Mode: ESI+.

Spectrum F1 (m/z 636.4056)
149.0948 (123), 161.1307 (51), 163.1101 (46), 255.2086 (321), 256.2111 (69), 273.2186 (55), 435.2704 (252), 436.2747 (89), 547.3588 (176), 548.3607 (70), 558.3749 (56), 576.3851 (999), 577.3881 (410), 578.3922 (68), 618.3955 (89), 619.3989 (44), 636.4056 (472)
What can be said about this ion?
Likely formula C35H57NO9 ([M+H]+, ion C35H58NO9+). Likely class: Steroids and steroid derivatives. Eluted at 272 s.
Peak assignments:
  149.0948 = C10H13O+
  161.1307 = C12H17+
  163.1101 = C11H15O+
  255.2086 = C19H27+
  273.2186 = C19H29O+
  435.2704 = C25H39O6+
  547.3588 = C32H51O7+ loss of C3H7NO2
  558.3749 = C33H52NO6+ loss of C2H6O3
  576.3851 = C33H54NO7+ loss of C2H4O2
  618.3955 = C35H56NO8+ loss of H2O
  636.4056 = C35H58NO9+ precursor
Chance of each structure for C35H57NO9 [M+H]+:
  CC(=O)OC1CC(C)CNC12OC1CC3C4CCC5CC(OC6OC(CO)C(O)C(O)C6O)CCC5(C)C4CCC3(C)C1C2C (in silico) 19%
  other 81%

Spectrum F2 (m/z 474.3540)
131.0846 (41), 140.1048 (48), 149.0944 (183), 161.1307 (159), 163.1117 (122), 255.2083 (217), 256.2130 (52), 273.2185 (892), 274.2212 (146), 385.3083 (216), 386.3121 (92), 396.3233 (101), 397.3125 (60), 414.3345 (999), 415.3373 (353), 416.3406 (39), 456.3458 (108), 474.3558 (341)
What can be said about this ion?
The ion is C29H48NO4+. Likely class: Steroids and steroid derivatives. Eluted at 273 s.
Peak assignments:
  131.0846 = C10H11+
  140.1048 = C8H14NO+
  149.0944 = C10H13O+
  161.1307 = C12H17+
  163.1117 = C11H15O+
  255.2083 = C19H27+
  273.2185 = C19H29O+
  385.3083 = C26H41O2+ loss of C3H7NO2
  396.3233 = C27H42NO+ loss of C2H6O3
  397.3125 = C27H41O2+ loss of C2H7NO2
  414.3345 = C27H44NO2+ loss of C2H4O2
  456.3458 = C29H46NO3+ loss of H2O
  474.3558 = C29H48NO4+ precursor

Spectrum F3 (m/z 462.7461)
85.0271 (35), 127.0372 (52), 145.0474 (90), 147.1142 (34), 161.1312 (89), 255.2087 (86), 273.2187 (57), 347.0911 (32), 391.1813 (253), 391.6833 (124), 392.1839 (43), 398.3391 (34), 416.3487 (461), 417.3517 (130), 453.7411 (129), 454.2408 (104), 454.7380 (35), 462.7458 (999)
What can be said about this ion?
Not annotated. Eluted at 276 s.

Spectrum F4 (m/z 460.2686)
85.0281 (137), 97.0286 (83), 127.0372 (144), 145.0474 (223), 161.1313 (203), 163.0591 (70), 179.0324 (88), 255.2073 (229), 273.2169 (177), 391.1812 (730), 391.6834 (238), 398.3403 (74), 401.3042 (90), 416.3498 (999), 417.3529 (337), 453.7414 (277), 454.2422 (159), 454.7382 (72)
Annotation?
No annotation. Eluted at 277 s.

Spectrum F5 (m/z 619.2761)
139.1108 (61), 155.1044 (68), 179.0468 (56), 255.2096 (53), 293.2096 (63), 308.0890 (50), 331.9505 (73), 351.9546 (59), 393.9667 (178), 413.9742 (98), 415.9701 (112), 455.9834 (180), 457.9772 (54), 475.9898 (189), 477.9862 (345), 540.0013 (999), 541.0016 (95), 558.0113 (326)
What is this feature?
No annotation. Eluted at 283 s.

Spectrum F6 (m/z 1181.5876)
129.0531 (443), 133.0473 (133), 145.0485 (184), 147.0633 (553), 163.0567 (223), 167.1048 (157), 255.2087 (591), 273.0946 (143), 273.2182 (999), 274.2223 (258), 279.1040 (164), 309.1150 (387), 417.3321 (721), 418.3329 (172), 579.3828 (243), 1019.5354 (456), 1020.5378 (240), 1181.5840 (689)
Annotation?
The ion is C56H93O26+. Likely class: Steroids and steroid derivatives. Eluted at 284 s.
Peak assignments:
  129.0531 = C6H9O3+
  133.0473 = C5H9O4+
  145.0485 = C6H9O4+
  147.0633 = C6H11O4+
  167.1048 = C10H15O2+
  255.2087 = C19H27+
  273.0946 = C12H17O7+
  273.2182 = C19H29O+
  279.1040 = C11H19O8+
  309.1150 = C12H21O9+
  417.3321 = C27H45O3+
  1019.5354 = C50H83O21+
  1181.5840 = C56H93O26+ precursor

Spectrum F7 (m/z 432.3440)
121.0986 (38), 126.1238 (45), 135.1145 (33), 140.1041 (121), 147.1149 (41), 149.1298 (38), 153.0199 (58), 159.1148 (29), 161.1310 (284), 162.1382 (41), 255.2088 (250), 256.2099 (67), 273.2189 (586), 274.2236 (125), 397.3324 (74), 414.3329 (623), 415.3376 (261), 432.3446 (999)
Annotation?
Likely formula C27H45NO3 ([M+H]+, ion C27H46NO3+). Likely class: Steroids and steroid derivatives. Eluted at 292 s.
Peak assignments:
  135.1145 = C10H15+
  147.1149 = C11H15+
  159.1148 = C12H15+
  161.1310 = C12H17+
  255.2088 = C19H27+
  273.2189 = C19H29O+
  414.3329 = C27H44NO2+ loss of H2O
  432.3446 = C27H46NO3+ precursor
Chance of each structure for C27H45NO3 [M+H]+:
  CC1CNC2(OC3CC4C5CCC6CC(O)CCC6(C)C5CCC4(C)C3C2C)C(O)C1 9%
  CC1CNC2C(C)C3C(CC4C5CCC6CC(O)CCC6(C)C5CCC43C)OC2(O)C1 4%
  CC1CNC2(CC1O)OC1CC3C4CCC5CC(O)CCC5(C)C4CCC3(C)C1C2C 4%
  other 83%

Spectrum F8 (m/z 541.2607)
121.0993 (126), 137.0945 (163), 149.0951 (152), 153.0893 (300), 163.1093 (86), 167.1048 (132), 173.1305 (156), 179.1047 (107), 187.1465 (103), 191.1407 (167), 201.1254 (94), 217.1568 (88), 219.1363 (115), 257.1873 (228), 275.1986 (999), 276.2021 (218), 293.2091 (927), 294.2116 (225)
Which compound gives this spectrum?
The ion is C27H41O11+. Eluted at 293 s.
Peak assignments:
  121.0993 = C9H13+
  137.0945 = C9H13O+
  149.0951 = C10H13O+
  153.0893 = C9H13O2+
  163.1093 = C11H15O+
  167.1048 = C10H15O2+
  173.1305 = C13H17+
  179.1047 = C11H15O2+
  187.1465 = C14H19+
  191.1407 = C13H19O+
  201.1254 = C14H17O+
  217.1568 = C15H21O+
  219.1363 = C14H19O2+
  257.1873 = C18H25O+
  275.1986 = C18H27O2+
  293.2091 = C18H29O3+

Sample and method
Source given for the study: food metagenome
Instrument: maXis
Material: food
Extract: ethanol-water
Method: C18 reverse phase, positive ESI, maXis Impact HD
Dataset: GFOP - Food - Plate1-26;28
Repository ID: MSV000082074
